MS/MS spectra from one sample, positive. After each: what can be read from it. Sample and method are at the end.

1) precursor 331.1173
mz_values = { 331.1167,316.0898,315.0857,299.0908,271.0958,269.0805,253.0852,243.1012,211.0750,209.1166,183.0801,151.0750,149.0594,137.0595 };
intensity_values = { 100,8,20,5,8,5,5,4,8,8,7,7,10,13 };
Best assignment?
C18H19O6+; most likely C18H18O6 as [M+H]+. No structure assigned. Eluted at 4.2 min.
Annotated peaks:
m/z 331.1167 C18H19O6+ (precursor)
m/z 315.0857 C17H15O6+ (loss of CH4)
m/z 299.0908 C17H15O5+ (loss of CH4O)
m/z 271.0958 C16H15O4+ (loss of C2H4O2)
m/z 269.0805 C16H13O4+ (loss of C2H6O2)
m/z 253.0852 C16H13O3+ (loss of C2H6O3)
m/z 243.1012 C15H15O3+ (loss of C3H4O3)
m/z 211.0750 C14H11O2+
m/z 183.0801 C13H11O+
m/z 151.0750 C9H11O2+
m/z 149.0594 C9H9O2+
m/z 137.0595 C8H9O2+

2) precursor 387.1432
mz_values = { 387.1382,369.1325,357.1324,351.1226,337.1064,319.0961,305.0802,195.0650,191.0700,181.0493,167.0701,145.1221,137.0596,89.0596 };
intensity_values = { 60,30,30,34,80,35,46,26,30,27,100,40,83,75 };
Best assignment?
Unknown. Eluted at 4.5 min.

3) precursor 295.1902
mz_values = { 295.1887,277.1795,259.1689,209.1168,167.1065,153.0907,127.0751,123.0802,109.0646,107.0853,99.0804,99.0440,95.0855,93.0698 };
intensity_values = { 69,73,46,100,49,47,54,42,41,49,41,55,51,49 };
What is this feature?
C17H27O4+; most likely C17H26O4 as [M+H]+. No structure assigned. Eluted at 4.5 min.
Annotated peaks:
m/z 295.1887 C17H27O4+ (precursor)
m/z 277.1795 C17H25O3+ (loss of H2O)
m/z 259.1689 C17H23O2+ (loss of 2 H2O)
m/z 209.1168 C12H17O3+ (loss of C5H10O)
m/z 167.1065 C10H15O2+
m/z 153.0907 C9H13O2+
m/z 127.0751 C7H11O2+
m/z 123.0802 C8H11O+
m/z 109.0646 C7H9O+
m/z 107.0853 C8H11+
m/z 99.0804 C6H11O+
m/z 99.0440 C5H7O2+
m/z 95.0855 C7H11+
m/z 93.0698 C7H9+

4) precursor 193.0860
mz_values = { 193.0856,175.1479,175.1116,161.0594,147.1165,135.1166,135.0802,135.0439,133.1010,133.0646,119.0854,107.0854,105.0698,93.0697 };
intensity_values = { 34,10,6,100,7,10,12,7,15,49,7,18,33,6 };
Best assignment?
Ion formula C11H13O3+; adduct and structure open. Eluted at 4.2 min.
Annotated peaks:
m/z 193.0856 C11H13O3+ (precursor)
m/z 161.0594 C10H9O2+ (loss of CH4O)
m/z 135.0802 C9H11O+ (loss of C2H2O2)
m/z 135.0439 C8H7O2+ (loss of C3H6O)
m/z 133.0646 C9H9O+ (loss of C2H4O2)
m/z 119.0854 C9H11+ (loss of C2H2O3)
m/z 107.0854 C8H11+ (loss of C3H2O3)
m/z 105.0698 C8H9+ (loss of C3H4O3)
m/z 93.0697 C7H9+

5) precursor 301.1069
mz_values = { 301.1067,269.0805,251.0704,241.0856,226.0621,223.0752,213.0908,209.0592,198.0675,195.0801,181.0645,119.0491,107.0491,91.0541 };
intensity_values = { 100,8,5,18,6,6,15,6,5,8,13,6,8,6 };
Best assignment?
C17H17O5+; most likely C17H16O5 as [M+H]+. No structure assigned. Eluted at 4.2 min.
Annotated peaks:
m/z 301.1067 C17H17O5+ (precursor)
m/z 269.0805 C16H13O4+ (loss of CH4O)
m/z 251.0704 C16H11O3+ (loss of CH6O2)
m/z 241.0856 C15H13O3+ (loss of C2H4O2)
m/z 226.0621 C14H10O3+•
m/z 223.0752 C15H11O2+ (loss of C2H6O3)
m/z 213.0908 C14H13O2+ (loss of C3H4O3)
m/z 209.0592 C14H9O2+ (loss of C3H8O3)
m/z 198.0675 C13H10O2+•
m/z 195.0801 C14H11O+
m/z 181.0645 C13H9O+
m/z 119.0491 C8H7O+
m/z 107.0491 C7H7O+
m/z 91.0541 C7H7+

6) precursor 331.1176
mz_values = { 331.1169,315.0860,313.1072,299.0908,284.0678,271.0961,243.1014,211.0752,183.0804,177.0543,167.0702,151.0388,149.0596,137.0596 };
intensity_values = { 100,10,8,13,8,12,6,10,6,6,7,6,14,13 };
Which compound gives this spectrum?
Ion formula C18H19O6+; adduct and structure open. Eluted at 4.0 min.
Annotated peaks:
m/z 331.1169 C18H19O6+ (precursor)
m/z 315.0860 C17H15O6+ (loss of CH4)
m/z 313.1072 C18H17O5+ (loss of H2O)
m/z 299.0908 C17H15O5+ (loss of CH4O)
m/z 284.0678 C16H12O5+•
m/z 271.0961 C16H15O4+ (loss of C2H4O2)
m/z 243.1014 C15H15O3+ (loss of C3H4O3)
m/z 211.0752 C14H11O2+
m/z 183.0804 C13H11O+
m/z 177.0543 C10H9O3+
m/z 167.0702 C9H11O3+
m/z 151.0388 C8H7O3+
m/z 149.0596 C9H9O2+
m/z 137.0596 C8H9O2+

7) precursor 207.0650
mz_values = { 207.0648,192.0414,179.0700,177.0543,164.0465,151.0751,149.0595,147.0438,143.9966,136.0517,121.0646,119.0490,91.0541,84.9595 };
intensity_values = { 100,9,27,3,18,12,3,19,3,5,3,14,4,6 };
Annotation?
C11H11O4+; most likely C11H10O4 as [M+H]+. No structure assigned. Eluted at 4.5 min.
Annotated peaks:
m/z 207.0648 C11H11O4+ (precursor)
m/z 192.0414 C10H8O4+•
m/z 179.0700 C10H11O3+ (loss of CO)
m/z 177.0543 C10H9O3+ (loss of CH2O)
m/z 164.0465 C9H8O3+•
m/z 151.0751 C9H11O2+ (loss of C2O2)
m/z 149.0595 C9H9O2+ (loss of C2H2O2)
m/z 147.0438 C9H7O2+ (loss of C2H4O2)
m/z 136.0517 C8H8O2+•
m/z 121.0646 C8H9O+ (loss of C3H2O3)
m/z 119.0490 C8H7O+ (loss of C3H4O3)
m/z 91.0541 C7H7+

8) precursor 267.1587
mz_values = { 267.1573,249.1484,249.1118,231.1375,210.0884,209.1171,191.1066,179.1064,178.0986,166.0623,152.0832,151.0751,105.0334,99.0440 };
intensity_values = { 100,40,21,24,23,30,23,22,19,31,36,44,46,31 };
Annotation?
Ion formula C15H23O4+; adduct and structure open. Eluted at 3.8 min.
Annotated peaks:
m/z 267.1573 C15H23O4+ (precursor)
m/z 249.1484 C15H21O3+ (loss of H2O)
m/z 231.1375 C15H19O2+ (loss of 2 H2O)
m/z 210.0884 C11H14O4+•
m/z 209.1171 C12H17O3+ (loss of C3H6O)
m/z 191.1066 C12H15O2+ (loss of C3H8O2)
m/z 179.1064 C11H15O2+ (loss of C4H8O2)
m/z 178.0986 C11H14O2+•
m/z 166.0623 C9H10O3+•
m/z 152.0832 C9H12O2+•
m/z 151.0751 C9H11O2+
m/z 105.0334 C7H5O+
m/z 99.0440 C5H7O2+

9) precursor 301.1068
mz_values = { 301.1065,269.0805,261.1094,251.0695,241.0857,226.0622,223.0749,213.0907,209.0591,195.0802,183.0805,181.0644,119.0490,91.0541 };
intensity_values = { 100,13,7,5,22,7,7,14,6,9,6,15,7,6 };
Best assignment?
C17H17O5+; most likely C17H16O5 as [M+H]+. No structure assigned. Eluted at 4.4 min.
Annotated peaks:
m/z 301.1065 C17H17O5+ (precursor)
m/z 269.0805 C16H13O4+ (loss of CH4O)
m/z 251.0695 C16H11O3+ (loss of CH6O2)
m/z 241.0857 C15H13O3+ (loss of C2H4O2)
m/z 226.0622 C14H10O3+•
m/z 223.0749 C15H11O2+ (loss of C2H6O3)
m/z 213.0907 C14H13O2+ (loss of C3H4O3)
m/z 209.0591 C14H9O2+ (loss of C3H8O3)
m/z 195.0802 C14H11O+
m/z 183.0805 C13H11O+
m/z 181.0644 C13H9O+
m/z 119.0490 C8H7O+
m/z 91.0541 C7H7+

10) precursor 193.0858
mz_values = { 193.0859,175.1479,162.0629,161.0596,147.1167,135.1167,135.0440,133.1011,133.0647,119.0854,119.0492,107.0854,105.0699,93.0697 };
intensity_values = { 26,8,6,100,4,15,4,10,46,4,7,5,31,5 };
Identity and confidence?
Ion formula C11H13O3+; adduct and structure open. Eluted at 4.7 min.
Annotated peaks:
m/z 193.0859 C11H13O3+ (precursor)
m/z 161.0596 C10H9O2+ (loss of CH4O)
m/z 135.0440 C8H7O2+ (loss of C3H6O)
m/z 133.0647 C9H9O+ (loss of C2H4O2)
m/z 119.0854 C9H11+ (loss of C2H2O3)
m/z 119.0492 C8H7O+ (loss of C3H6O2)
m/z 107.0854 C8H11+ (loss of C3H2O3)
m/z 105.0699 C8H9+ (loss of C3H4O3)
m/z 93.0697 C7H9+

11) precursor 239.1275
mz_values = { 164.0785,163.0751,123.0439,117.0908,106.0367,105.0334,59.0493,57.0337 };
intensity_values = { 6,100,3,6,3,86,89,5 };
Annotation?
C13H19O4+; most likely C13H18O4 as [M+H]+. No structure assigned. Class: Benzene and substituted derivatives. Eluted at 4.6 min.
Annotated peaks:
m/z 163.0751 C10H11O2+ (loss of C3H8O2)
m/z 117.0908 C6H13O2+
m/z 105.0334 C7H5O+
m/z 59.0493 C3H7O+
m/z 57.0337 C3H5O+
Possible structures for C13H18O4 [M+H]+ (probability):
1-(1-hydroxypropan-2-yloxy)propan-2-yl benzoate, CC(CO)OCC(C)OC(=O)c1ccccc1 (0.05)
3-(3-hydroxypropoxy)propyl benzoate, O=C(OCCCOCCCO)c1ccccc1 (0.04)
1-(2-hydroxypropoxy)propan-2-yl benzoate, CC(O)COCC(C)OC(=O)c1ccccc1 (0.03)
other (0.88)

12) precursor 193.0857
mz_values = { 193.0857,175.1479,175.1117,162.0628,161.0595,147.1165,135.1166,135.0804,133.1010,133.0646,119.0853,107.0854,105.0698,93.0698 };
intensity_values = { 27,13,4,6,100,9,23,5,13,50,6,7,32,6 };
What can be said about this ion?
Ion formula C11H13O3+; adduct and structure open. Eluted at 4.6 min.
Annotated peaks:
m/z 193.0857 C11H13O3+ (precursor)
m/z 161.0595 C10H9O2+ (loss of CH4O)
m/z 135.0804 C9H11O+ (loss of C2H2O2)
m/z 133.0646 C9H9O+ (loss of C2H4O2)
m/z 119.0853 C9H11+ (loss of C2H2O3)
m/z 107.0854 C8H11+ (loss of C3H2O3)
m/z 105.0698 C8H9+ (loss of C3H4O3)
m/z 93.0698 C7H9+

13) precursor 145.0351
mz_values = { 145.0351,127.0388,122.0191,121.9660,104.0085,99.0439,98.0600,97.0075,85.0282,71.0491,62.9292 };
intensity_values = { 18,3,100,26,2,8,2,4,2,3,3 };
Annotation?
Not annotated. Eluted at 3.8 min.

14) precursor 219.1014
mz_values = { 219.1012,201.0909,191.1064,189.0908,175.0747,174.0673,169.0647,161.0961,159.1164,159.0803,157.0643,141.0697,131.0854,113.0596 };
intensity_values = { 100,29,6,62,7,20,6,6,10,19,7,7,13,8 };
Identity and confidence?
Ion formula C13H15O3+; adduct and structure open. Eluted at 3.8 min.
Annotated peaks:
m/z 219.1012 C13H15O3+ (precursor)
m/z 201.0909 C13H13O2+ (loss of H2O)
m/z 191.1064 C12H15O2+ (loss of CO)
m/z 189.0908 C12H13O2+ (loss of CH2O)
m/z 175.0747 C11H11O2+ (loss of C2H4O)
m/z 174.0673 C11H10O2+•
m/z 169.0647 C12H9O+ (loss of CH6O2)
m/z 161.0961 C11H13O+ (loss of C2H2O2)
m/z 159.0803 C11H11O+ (loss of C2H4O2)
m/z 157.0643 C11H9O+ (loss of C2H6O2)
m/z 141.0697 C11H9+ (loss of C2H6O3)
m/z 131.0854 C10H11+ (loss of C3H4O3)
m/z 113.0596 C6H9O2+

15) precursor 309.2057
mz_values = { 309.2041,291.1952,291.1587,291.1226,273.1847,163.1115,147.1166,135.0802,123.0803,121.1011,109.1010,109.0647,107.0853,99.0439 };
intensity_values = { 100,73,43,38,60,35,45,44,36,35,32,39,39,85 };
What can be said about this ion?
Ion formula C18H29O4+; adduct and structure open. Eluted at 4.0 min.
Annotated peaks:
m/z 309.2041 C18H29O4+ (precursor)
m/z 291.1952 C18H27O3+ (loss of H2O)
m/z 273.1847 C18H25O2+ (loss of 2 H2O)
m/z 163.1115 C11H15O+
m/z 147.1166 C11H15+
m/z 135.0802 C9H11O+
m/z 123.0803 C8H11O+
m/z 121.1011 C9H13+
m/z 109.1010 C8H13+
m/z 109.0647 C7H9O+
m/z 107.0853 C8H11+
m/z 99.0439 C5H7O2+

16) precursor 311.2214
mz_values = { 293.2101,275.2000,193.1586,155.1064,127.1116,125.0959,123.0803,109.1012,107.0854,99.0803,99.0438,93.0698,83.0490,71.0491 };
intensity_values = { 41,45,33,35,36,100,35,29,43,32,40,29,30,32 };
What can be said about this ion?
Ion formula C18H31O4+; adduct and structure open. Eluted at 4.4 min.
Annotated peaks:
m/z 293.2101 C18H29O3+ (loss of H2O)
m/z 275.2000 C18H27O2+ (loss of 2 H2O)
m/z 193.1586 C13H21O+
m/z 155.1064 C9H15O2+
m/z 127.1116 C8H15O+
m/z 125.0959 C8H13O+
m/z 123.0803 C8H11O+
m/z 109.1012 C8H13+
m/z 107.0854 C8H11+
m/z 99.0803 C6H11O+
m/z 99.0438 C5H7O2+
m/z 93.0698 C7H9+
m/z 83.0490 C5H7O+
m/z 71.0491 C4H7O+

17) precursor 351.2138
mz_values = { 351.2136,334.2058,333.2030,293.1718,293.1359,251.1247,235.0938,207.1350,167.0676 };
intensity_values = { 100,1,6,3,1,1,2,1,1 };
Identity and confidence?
C18H32NaO5+; most likely C18H32O5 as [M+Na]+. No structure assigned. Eluted at 3.8 min.
Annotated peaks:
m/z 351.2136 C18H32NaO5+ (precursor)
m/z 333.2030 C18H30NaO4+ (loss of H2O)
m/z 293.1718 C15H26NaO4+ (loss of C3H6O)
m/z 293.1359 C14H22NaO5+ (loss of C4H10)
m/z 251.1247 C12H20NaO4+
m/z 235.0938 C11H16NaO4+
m/z 207.1350 C11H20NaO2+
m/z 167.0676 C7H12NaO3+

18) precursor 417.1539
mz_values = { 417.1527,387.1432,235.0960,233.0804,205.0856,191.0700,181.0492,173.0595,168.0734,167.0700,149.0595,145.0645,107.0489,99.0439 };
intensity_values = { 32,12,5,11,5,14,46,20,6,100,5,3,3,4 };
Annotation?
Ion formula C22H25O8+; adduct and structure open. Class: Furanoid lignans. Eluted at 4.4 min.
Annotated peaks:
m/z 417.1527 C22H25O8+ (precursor)
m/z 387.1432 C21H23O7+ (loss of CH2O)
m/z 235.0960 C13H15O4+
m/z 233.0804 C13H13O4+
m/z 205.0856 C12H13O3+
m/z 191.0700 C11H11O3+
m/z 181.0492 C9H9O4+
m/z 173.0595 C11H9O2+
m/z 167.0700 C9H11O3+
m/z 149.0595 C9H9O2+
m/z 99.0439 C5H7O2+

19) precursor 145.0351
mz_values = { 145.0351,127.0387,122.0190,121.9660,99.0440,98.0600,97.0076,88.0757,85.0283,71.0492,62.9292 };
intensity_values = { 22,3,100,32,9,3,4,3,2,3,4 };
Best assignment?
Not annotated. Eluted at 4.2 min.

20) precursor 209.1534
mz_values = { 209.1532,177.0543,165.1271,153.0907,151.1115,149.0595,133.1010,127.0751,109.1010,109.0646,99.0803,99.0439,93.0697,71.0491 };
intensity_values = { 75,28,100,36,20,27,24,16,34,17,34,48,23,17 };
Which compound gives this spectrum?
Ion formula C13H21O2+; adduct and structure open. Eluted at 3.9 min.
Annotated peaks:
m/z 209.1532 C13H21O2+ (precursor)
m/z 165.1271 C11H17O+ (loss of C2H4O)
m/z 153.0907 C9H13O2+ (loss of C4H8)
m/z 151.1115 C10H15O+ (loss of C3H6O)
m/z 133.1010 C10H13+ (loss of C3H8O2)
m/z 127.0751 C7H11O2+ (loss of C6H10)
m/z 109.1010 C8H13+
m/z 109.0646 C7H9O+
m/z 99.0803 C6H11O+
m/z 99.0439 C5H7O2+
m/z 93.0697 C7H9+
m/z 71.0491 C4H7O+

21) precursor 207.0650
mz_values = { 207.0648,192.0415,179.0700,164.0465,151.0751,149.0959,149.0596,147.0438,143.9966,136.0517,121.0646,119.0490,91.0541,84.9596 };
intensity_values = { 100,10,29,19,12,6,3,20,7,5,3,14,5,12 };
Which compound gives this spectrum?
Ion formula C11H11O4+; adduct and structure open. Eluted at 4.3 min.
Annotated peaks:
m/z 207.0648 C11H11O4+ (precursor)
m/z 192.0415 C10H8O4+•
m/z 179.0700 C10H11O3+ (loss of CO)
m/z 164.0465 C9H8O3+•
m/z 151.0751 C9H11O2+ (loss of C2O2)
m/z 149.0596 C9H9O2+ (loss of C2H2O2)
m/z 147.0438 C9H7O2+ (loss of C2H4O2)
m/z 136.0517 C8H8O2+•
m/z 121.0646 C8H9O+ (loss of C3H2O3)
m/z 119.0490 C8H7O+ (loss of C3H4O3)
m/z 91.0541 C7H7+

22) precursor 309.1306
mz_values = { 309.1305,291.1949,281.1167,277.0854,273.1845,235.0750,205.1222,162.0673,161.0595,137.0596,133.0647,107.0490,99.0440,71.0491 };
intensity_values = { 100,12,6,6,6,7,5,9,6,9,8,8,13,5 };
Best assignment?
Ion formula C14H22NaO6+; adduct and structure open. Another ion of the same compound would help confirm this. Eluted at 4.4 min.
Annotated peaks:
m/z 309.1305 C14H22NaO6+ (precursor)
m/z 205.1222 C13H17O2+
m/z 162.0673 C10H10O2+•
m/z 161.0595 C10H9O2+
m/z 137.0596 C8H9O2+
m/z 133.0647 C9H9O+
m/z 107.0490 C7H7O+
m/z 99.0440 C5H7O2+
m/z 71.0491 C4H7O+

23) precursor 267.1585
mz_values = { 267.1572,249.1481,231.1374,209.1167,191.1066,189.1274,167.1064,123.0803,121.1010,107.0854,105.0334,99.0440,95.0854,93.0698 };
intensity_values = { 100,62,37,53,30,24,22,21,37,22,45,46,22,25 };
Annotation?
Ion formula C15H23O4+; adduct and structure open. Eluted at 4.2 min.
Annotated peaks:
m/z 267.1572 C15H23O4+ (precursor)
m/z 249.1481 C15H21O3+ (loss of H2O)
m/z 231.1374 C15H19O2+ (loss of 2 H2O)
m/z 209.1167 C12H17O3+ (loss of C3H6O)
m/z 191.1066 C12H15O2+ (loss of C3H8O2)
m/z 189.1274 C13H17O+ (loss of C2H6O3)
m/z 167.1064 C10H15O2+
m/z 123.0803 C8H11O+
m/z 121.1010 C9H13+
m/z 107.0854 C8H11+
m/z 105.0334 C7H5O+
m/z 99.0440 C5H7O2+
m/z 95.0854 C7H11+
m/z 93.0698 C7H9+

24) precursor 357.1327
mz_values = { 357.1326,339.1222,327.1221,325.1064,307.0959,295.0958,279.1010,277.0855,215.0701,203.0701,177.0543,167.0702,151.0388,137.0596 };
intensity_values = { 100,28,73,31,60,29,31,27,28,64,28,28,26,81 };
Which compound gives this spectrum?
Ion formula C20H21O6+; adduct and structure open. Eluted at 4.4 min.
Annotated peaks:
m/z 357.1326 C20H21O6+ (precursor)
m/z 339.1222 C20H19O5+ (loss of H2O)
m/z 327.1221 C19H19O5+ (loss of CH2O)
m/z 325.1064 C19H17O5+ (loss of CH4O)
m/z 307.0959 C19H15O4+ (loss of CH6O2)
m/z 295.0958 C18H15O4+ (loss of C2H6O2)
m/z 279.1010 C18H15O3+ (loss of C2H6O3)
m/z 277.0855 C18H13O3+ (loss of C2H8O3)
m/z 215.0701 C13H11O3+
m/z 203.0701 C12H11O3+
m/z 177.0543 C10H9O3+
m/z 167.0702 C9H11O3+
m/z 151.0388 C8H7O3+
m/z 137.0596 C8H9O2+

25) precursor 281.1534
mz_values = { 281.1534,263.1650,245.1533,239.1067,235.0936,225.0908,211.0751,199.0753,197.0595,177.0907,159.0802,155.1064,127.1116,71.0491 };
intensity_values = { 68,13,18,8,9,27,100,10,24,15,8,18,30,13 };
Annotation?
Ion formula C19H21O2+; adduct and structure open. Eluted at 4.3 min.
Annotated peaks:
m/z 281.1534 C19H21O2+ (precursor)
m/z 239.1067 C16H15O2+ (loss of C3H6)
m/z 225.0908 C15H13O2+ (loss of C4H8)
m/z 211.0751 C14H11O2+ (loss of C5H10)
m/z 199.0753 C13H11O2+ (loss of C6H10)
m/z 197.0595 C13H9O2+ (loss of C6H12)
m/z 177.0907 C11H13O2+
m/z 159.0802 C11H11O+
m/z 155.1064 C9H15O2+
m/z 127.1116 C8H15O+
m/z 71.0491 C4H7O+

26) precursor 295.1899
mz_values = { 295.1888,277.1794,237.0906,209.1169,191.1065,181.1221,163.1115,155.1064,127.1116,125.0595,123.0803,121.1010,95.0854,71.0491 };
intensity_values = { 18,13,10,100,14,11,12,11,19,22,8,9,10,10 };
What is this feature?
Ion formula C17H27O4+; adduct and structure open. Eluted at 4.2 min.
Annotated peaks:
m/z 295.1888 C17H27O4+ (precursor)
m/z 277.1794 C17H25O3+ (loss of H2O)
m/z 209.1169 C12H17O3+ (loss of C5H10O)
m/z 191.1065 C12H15O2+
m/z 181.1221 C11H17O2+
m/z 163.1115 C11H15O+
m/z 155.1064 C9H15O2+
m/z 127.1116 C8H15O+
m/z 125.0595 C7H9O2+
m/z 123.0803 C8H11O+
m/z 121.1010 C9H13+
m/z 95.0854 C7H11+
m/z 71.0491 C4H7O+

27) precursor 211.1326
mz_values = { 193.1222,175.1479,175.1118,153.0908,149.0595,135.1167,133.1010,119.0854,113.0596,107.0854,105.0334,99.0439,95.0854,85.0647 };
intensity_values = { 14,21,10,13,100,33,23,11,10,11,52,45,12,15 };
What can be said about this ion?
Ion formula C12H19O3+; adduct and structure open. Eluted at 4.5 min.
Annotated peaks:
m/z 193.1222 C12H17O2+ (loss of H2O)
m/z 175.1118 C12H15O+ (loss of 2 H2O)
m/z 153.0908 C9H13O2+ (loss of C3H6O)
m/z 149.0595 C9H9O2+ (loss of C3H10O)
m/z 135.1167 C10H15+ (loss of C2H4O3)
m/z 133.1010 C10H13+ (loss of C2H6O3)
m/z 119.0854 C9H11+ (loss of C3H8O3)
m/z 113.0596 C6H9O2+ (loss of C6H10O)
m/z 107.0854 C8H11+
m/z 105.0334 C7H5O+
m/z 99.0439 C5H7O2+
m/z 95.0854 C7H11+
m/z 85.0647 C5H9O+

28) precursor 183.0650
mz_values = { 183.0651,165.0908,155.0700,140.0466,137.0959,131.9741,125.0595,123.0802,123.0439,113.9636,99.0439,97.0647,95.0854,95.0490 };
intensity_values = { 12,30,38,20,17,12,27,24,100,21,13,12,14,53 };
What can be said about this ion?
[M+H]+ of C9H10O4. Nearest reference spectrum Syringaldehyde, COc1cc(C=O)cc(OC)c1O; the fit is partial, so an isomer is as likely. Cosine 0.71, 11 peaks. Eluted at 4.4 min.
Annotated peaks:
m/z 183.0651 C9H11O4+ (precursor)
m/z 155.0700 C8H11O3+ (loss of CO)
m/z 140.0466 C7H8O3+•
m/z 123.0439 C7H7O2+ (loss of C2H4O2)
m/z 95.0490 C6H7O+ (loss of C3H4O3)

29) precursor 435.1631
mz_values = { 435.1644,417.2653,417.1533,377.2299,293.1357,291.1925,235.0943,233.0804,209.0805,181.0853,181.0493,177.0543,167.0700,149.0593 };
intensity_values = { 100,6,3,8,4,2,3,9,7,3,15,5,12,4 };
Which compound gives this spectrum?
C22H27O9+; most likely C22H26O9 as [M+H]+. No structure assigned. Class: Furanoid lignans. Eluted at 4.7 min.
Annotated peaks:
m/z 435.1644 C22H27O9+ (precursor)
m/z 417.1533 C22H25O8+ (loss of H2O)
m/z 233.0804 C13H13O4+
m/z 209.0805 C11H13O4+
m/z 181.0853 C10H13O3+
m/z 181.0493 C9H9O4+
m/z 177.0543 C10H9O3+
m/z 167.0700 C9H11O3+
m/z 149.0593 C9H9O2+
Possible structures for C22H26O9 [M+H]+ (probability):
Ciwujiatone, COc1cc(C(=O)C2COC(c3cc(OC)c(O)c(OC)c3)C2CO)cc(OC)c1O (0.18)
other (0.82)

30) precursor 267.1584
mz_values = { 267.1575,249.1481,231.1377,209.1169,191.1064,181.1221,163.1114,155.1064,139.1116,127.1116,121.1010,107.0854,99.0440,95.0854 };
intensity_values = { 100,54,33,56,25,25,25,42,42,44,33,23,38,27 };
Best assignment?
Ion formula C15H23O4+; adduct and structure open. Eluted at 4.5 min.
Annotated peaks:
m/z 267.1575 C15H23O4+ (precursor)
m/z 249.1481 C15H21O3+ (loss of H2O)
m/z 231.1377 C15H19O2+ (loss of 2 H2O)
m/z 209.1169 C12H17O3+ (loss of C3H6O)
m/z 191.1064 C12H15O2+ (loss of C3H8O2)
m/z 181.1221 C11H17O2+ (loss of C4H6O2)
m/z 163.1114 C11H15O+
m/z 155.1064 C9H15O2+
m/z 139.1116 C9H15O+
m/z 127.1116 C8H15O+
m/z 121.1010 C9H13+
m/z 107.0854 C8H11+
m/z 99.0440 C5H7O2+
m/z 95.0854 C7H11+

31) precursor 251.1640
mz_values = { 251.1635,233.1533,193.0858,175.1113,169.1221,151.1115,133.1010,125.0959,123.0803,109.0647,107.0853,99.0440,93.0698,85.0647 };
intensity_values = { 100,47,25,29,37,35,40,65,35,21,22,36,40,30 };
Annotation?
Ion formula C15H23O3+; adduct and structure open. Eluted at 4.6 min.
Annotated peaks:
m/z 251.1635 C15H23O3+ (precursor)
m/z 233.1533 C15H21O2+ (loss of H2O)
m/z 193.0858 C11H13O3+ (loss of C4H10)
m/z 175.1113 C12H15O+ (loss of C3H8O2)
m/z 169.1221 C10H17O2+ (loss of C5H6O)
m/z 151.1115 C10H15O+
m/z 133.1010 C10H13+
m/z 125.0959 C8H13O+
m/z 123.0803 C8H11O+
m/z 109.0647 C7H9O+
m/z 107.0853 C8H11+
m/z 99.0440 C5H7O2+
m/z 93.0698 C7H9+
m/z 85.0647 C5H9O+

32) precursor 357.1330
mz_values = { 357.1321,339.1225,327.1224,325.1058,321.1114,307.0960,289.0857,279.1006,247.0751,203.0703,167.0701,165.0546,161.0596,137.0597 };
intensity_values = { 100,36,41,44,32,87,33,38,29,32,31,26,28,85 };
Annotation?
Ion formula C20H21O6+; adduct and structure open. Eluted at 4.8 min.
Annotated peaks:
m/z 357.1321 C20H21O6+ (precursor)
m/z 339.1225 C20H19O5+ (loss of H2O)
m/z 327.1224 C19H19O5+ (loss of CH2O)
m/z 325.1058 C19H17O5+ (loss of CH4O)
m/z 321.1114 C20H17O4+ (loss of 2 H2O)
m/z 307.0960 C19H15O4+ (loss of CH6O2)
m/z 289.0857 C19H13O3+ (loss of CH8O3)
m/z 279.1006 C18H15O3+ (loss of C2H6O3)
m/z 247.0751 C17H11O2+
m/z 203.0703 C12H11O3+
m/z 167.0701 C9H11O3+
m/z 165.0546 C9H9O3+
m/z 161.0596 C10H9O2+
m/z 137.0597 C8H9O2+

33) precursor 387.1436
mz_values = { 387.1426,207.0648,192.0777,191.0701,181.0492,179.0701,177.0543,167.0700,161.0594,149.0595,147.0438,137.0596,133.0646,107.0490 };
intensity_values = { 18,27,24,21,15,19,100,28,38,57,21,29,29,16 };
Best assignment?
Ion formula C21H23O7+; adduct and structure open. Eluted at 3.9 min.
Annotated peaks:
m/z 387.1426 C21H23O7+ (precursor)
m/z 207.0648 C11H11O4+
m/z 192.0777 C11H12O3+•
m/z 191.0701 C11H11O3+
m/z 181.0492 C9H9O4+
m/z 179.0701 C10H11O3+
m/z 177.0543 C10H9O3+
m/z 167.0700 C9H11O3+
m/z 161.0594 C10H9O2+
m/z 149.0595 C9H9O2+
m/z 147.0438 C9H7O2+
m/z 137.0596 C8H9O2+
m/z 133.0646 C9H9O+
m/z 107.0490 C7H7O+

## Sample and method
Source given for the study: built environment
MS platform: Q Exactive
Material: cloth surface swab
Setting: office building
Surface location: floor_by_exit
Extract: 50% ethanol
Method: C18 positive ESI Q Exactive Plus
Project: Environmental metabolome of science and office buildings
Tags: built environment
Accession: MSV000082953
